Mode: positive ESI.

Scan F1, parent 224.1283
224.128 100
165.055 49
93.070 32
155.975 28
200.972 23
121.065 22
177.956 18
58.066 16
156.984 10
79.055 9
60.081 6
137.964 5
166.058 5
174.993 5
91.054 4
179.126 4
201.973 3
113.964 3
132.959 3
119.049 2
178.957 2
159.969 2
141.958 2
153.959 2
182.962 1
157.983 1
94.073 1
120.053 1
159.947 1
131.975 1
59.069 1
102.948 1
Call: Peaks explained: 165.055 C9H9O3+, 121.065 C8H9O+, 93.070 C7H9+, 79.055 C6H7+, 60.081 C3H10N+, 58.066 C3H8N+. Ion formula C12H18NO3+; adduct and structure open. Estimated probability 1.00. Eluted at 6 s.

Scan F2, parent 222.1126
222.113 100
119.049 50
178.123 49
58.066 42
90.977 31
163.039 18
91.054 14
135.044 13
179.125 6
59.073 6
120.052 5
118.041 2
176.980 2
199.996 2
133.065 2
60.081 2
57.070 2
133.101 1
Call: Main product ions: 178.123 C11H16NO+, 119.049 C8H7O+. Ion formula C12H16NO3+; adduct and structure open. Estimated probability 1.00. Eluted at 8 s.
Chance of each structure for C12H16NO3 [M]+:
0.09 C[N+](C)(C)CC(=O)c1ccc(C(=O)O)cc1 (in silico)
0.07 C[N+](C)(C)C(C(=O)O)C(=O)c1ccccc1 (in silico)
0.84 other

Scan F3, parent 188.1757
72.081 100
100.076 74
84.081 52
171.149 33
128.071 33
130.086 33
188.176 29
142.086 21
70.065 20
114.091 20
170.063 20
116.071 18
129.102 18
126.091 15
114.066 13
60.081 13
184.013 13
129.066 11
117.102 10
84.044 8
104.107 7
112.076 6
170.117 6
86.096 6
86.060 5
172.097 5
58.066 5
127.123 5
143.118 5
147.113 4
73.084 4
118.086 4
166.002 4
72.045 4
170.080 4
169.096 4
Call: Fragments: 171.149 C9H19N2O+, 100.076 C5H10NO+, 84.081 C5H10N+, 72.081 C4H10N+. [M+H]+, C9H21N3O, CC(=O)NCCCNCCCCN, N1-Acetylspermidine [level 2]. Eluted at 16 s.

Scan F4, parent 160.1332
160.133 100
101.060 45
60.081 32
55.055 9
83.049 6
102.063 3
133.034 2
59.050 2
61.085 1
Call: Fragments: 101.060 C5H9O2+, 60.081 C3H10N+. Ion formula C8H18NO2+; adduct and structure open. Estimated probability 1.00. Eluted at 17 s.

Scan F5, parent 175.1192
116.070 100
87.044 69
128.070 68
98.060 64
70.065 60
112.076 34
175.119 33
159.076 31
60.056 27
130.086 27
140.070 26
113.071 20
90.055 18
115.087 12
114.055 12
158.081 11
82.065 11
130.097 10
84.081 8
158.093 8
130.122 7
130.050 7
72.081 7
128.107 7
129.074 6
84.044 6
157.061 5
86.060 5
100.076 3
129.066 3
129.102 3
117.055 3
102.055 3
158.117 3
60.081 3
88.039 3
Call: Assigned ions: 116.070 C5H10NO2+, 98.060 C5H8NO+, 87.044 C4H7O2+. Ion formula C6H15N4O2+; adduct and structure open. Estimated probability 1.00. Eluted at 19 s.

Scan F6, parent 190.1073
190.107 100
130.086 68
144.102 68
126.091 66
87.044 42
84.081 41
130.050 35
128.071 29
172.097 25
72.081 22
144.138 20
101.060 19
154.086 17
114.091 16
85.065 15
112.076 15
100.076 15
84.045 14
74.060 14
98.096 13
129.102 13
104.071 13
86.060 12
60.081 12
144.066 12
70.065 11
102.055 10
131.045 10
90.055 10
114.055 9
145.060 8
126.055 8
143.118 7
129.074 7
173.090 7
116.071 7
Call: Fragments: 144.102 C7H14NO2+, 130.086 C6H12NO2+, 126.091 C7H12NO+, 87.044 C4H7O2+. Ion formula C8H16NO4+; adduct and structure open. Estimated probability 1.00. Eluted at 19 s.

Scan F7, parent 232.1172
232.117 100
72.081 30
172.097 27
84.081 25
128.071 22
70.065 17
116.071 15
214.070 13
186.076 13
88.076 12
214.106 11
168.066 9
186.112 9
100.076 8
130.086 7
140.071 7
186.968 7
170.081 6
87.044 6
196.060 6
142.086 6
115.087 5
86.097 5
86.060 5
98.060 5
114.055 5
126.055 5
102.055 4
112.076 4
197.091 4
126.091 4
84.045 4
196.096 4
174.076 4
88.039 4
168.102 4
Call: Assigned ions: 172.097 C8H14NO3+, 72.081 C4H10N+. Likely formula C10H17NO5 ([M+H]+, ion C10H18NO5+). Estimated probability 0.84. Eluted at 19 s.

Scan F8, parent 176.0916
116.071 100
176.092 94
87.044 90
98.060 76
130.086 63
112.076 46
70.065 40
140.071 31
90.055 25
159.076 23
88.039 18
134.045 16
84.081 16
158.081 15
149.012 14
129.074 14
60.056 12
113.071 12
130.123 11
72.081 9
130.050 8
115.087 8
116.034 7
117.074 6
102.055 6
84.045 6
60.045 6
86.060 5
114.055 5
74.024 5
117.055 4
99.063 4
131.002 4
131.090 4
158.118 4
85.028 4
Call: Fragment formulas: 130.086 C6H12NO2+, 116.071 C5H10NO2+, 98.060 C5H8NO+, 87.044 C4H7O2+. Likely formula C7H13NO4 ([M+H]+, ion C7H14NO4+). Estimated probability 0.97. Eluted at 20 s.
Chance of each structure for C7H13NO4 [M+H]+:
0.14 CC(CC(=O)O)NC(C)C(=O)O
0.86 other

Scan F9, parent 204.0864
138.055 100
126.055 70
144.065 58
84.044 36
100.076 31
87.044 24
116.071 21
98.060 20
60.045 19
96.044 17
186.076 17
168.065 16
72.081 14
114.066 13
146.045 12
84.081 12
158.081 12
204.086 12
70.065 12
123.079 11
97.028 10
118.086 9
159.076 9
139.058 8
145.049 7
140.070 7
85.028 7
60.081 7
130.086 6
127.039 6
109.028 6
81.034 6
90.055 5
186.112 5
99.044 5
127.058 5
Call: Main product ions: 144.065 C6H10NO3+, 138.055 C7H8NO2+, 126.055 C6H8NO2+, 84.044 C4H6NO+. Ion formula C8H14NO5+; adduct and structure open. Class: Organooxygen compounds. May be an in-source fragment. Estimated probability 1.00. Eluted at 20 s.

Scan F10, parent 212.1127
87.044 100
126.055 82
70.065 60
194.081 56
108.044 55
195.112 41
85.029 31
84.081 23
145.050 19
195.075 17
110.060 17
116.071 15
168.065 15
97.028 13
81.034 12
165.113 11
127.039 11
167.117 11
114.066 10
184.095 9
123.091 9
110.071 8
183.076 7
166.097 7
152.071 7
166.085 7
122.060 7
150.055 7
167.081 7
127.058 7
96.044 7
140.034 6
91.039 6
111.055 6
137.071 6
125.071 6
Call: Ion formula C7H18NO6+; adduct and structure open. Estimated probability 0.92. Eluted at 21 s.

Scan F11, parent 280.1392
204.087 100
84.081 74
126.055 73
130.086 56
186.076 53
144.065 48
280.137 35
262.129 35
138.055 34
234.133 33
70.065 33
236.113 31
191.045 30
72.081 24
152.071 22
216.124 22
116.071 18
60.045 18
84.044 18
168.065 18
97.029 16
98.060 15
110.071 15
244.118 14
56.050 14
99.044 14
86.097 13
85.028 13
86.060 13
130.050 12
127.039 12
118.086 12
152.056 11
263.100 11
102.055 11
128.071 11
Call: Assigned ions: 204.087 C8H14NO5+, 130.086 C6H12NO2+, 126.055 C6H8NO2+, 84.081 C5H10N+. Likely formula C11H21NO7 ([M+H]+, ion C11H22NO7+). Estimated probability 0.96. Eluted at 22 s.
Chance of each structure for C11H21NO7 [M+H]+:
0.12 CC(C)C(NC(C=O)C(O)C(O)C(O)CO)C(=O)O
0.88 other

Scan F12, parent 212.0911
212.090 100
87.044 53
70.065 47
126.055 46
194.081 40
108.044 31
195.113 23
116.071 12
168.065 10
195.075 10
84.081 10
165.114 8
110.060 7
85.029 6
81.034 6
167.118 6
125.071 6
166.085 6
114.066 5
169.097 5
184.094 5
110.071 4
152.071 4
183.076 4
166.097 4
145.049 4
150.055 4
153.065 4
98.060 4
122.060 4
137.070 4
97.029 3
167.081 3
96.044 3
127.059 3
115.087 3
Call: Not annotated. Eluted at 22 s.

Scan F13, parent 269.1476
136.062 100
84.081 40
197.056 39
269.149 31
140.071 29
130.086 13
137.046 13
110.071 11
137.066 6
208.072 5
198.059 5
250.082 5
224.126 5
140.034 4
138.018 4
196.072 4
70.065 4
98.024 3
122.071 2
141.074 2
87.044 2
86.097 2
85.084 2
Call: Unknown. Eluted at 22 s.

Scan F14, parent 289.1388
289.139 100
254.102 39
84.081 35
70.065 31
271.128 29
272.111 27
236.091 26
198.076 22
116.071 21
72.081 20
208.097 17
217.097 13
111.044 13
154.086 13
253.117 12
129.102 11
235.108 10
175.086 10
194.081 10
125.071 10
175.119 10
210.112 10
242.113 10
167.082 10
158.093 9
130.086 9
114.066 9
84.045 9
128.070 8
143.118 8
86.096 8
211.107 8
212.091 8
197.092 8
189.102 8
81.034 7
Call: Fragments: 271.128 C12H19N2O5+, 254.102 C12H16NO5+, 236.091 C12H14NO4+, 198.076 C9H12NO4+, 84.081 C5H10N+, 70.065 C4H8N+. Tentative composition C12H21N2O6+. Estimated probability 0.78. Eluted at 22 s.

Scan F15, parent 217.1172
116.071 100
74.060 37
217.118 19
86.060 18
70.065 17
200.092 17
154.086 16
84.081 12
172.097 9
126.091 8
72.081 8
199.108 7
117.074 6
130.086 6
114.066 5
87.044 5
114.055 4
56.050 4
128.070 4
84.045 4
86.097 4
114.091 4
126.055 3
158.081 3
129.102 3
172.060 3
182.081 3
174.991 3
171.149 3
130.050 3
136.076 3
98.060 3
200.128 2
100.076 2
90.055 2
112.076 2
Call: Peaks explained: 116.071 C5H10NO2+, 86.060 C4H8NO+, 74.060 C3H8NO+. Likely formula C9H16N2O4 ([M+H]+, ion C9H17N2O4+). Estimated probability 0.98. Eluted at 23 s.
Chance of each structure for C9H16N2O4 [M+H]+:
0.46 H-thr-pro-oh, CC(O)C(N)C(=O)N1CCCC1C(=O)O
0.54 other

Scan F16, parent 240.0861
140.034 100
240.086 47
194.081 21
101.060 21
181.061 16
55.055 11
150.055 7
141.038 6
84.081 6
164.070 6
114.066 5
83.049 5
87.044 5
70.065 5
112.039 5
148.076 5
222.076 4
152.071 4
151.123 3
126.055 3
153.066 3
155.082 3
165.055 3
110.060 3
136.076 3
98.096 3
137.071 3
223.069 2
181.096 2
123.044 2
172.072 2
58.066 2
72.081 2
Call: Fragments: 194.081 C10H12NO3+, 140.034 C6H6NO3+, 101.060 C5H9O2+, 55.055 C4H7+. Likely formula C11H13NO5 ([M+H]+, ion C11H14NO5+). Estimated probability 0.95. Eluted at 23 s.

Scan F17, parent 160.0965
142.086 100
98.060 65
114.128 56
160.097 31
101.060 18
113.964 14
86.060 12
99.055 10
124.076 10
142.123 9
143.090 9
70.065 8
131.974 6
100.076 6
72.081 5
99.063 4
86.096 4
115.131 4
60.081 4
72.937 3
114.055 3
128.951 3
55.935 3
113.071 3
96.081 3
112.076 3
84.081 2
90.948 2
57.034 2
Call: Fragments: 142.086 C7H12NO2+, 101.060 C5H9O2+, 98.060 C5H8NO+. Likely formula C7H13NO3 ([M+H]+, ion C7H14NO3+). Class: Pyrrolidines. Estimated probability 0.98. Eluted at 25 s.
Chance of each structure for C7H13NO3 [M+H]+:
0.19 1-(2,3-dihydroxypropyl)pyrrolidin-2-one, O=C1CCCN1CC(O)CO (in silico)
0.81 other

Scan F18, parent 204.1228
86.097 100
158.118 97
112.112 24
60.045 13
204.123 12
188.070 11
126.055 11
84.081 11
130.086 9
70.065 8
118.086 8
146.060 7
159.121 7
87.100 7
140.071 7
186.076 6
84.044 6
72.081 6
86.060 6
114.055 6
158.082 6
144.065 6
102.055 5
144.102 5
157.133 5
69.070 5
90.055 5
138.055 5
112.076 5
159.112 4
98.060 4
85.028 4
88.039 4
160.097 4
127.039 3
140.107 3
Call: Ion formula C9H18NO4+; adduct and structure open. Class: Carboxylic acids and derivatives. Estimated probability 1.00. Eluted at 25 s.

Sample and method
Source: Mus musculus
Acquired on: Q Exactive
Study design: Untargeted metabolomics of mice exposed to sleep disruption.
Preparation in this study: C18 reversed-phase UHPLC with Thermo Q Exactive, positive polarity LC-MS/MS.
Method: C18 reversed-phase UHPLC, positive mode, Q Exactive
Strain: C57BL/6N
Treatment: sleep disruption (group not specified)
Study: ONR MouseStudy
Accession: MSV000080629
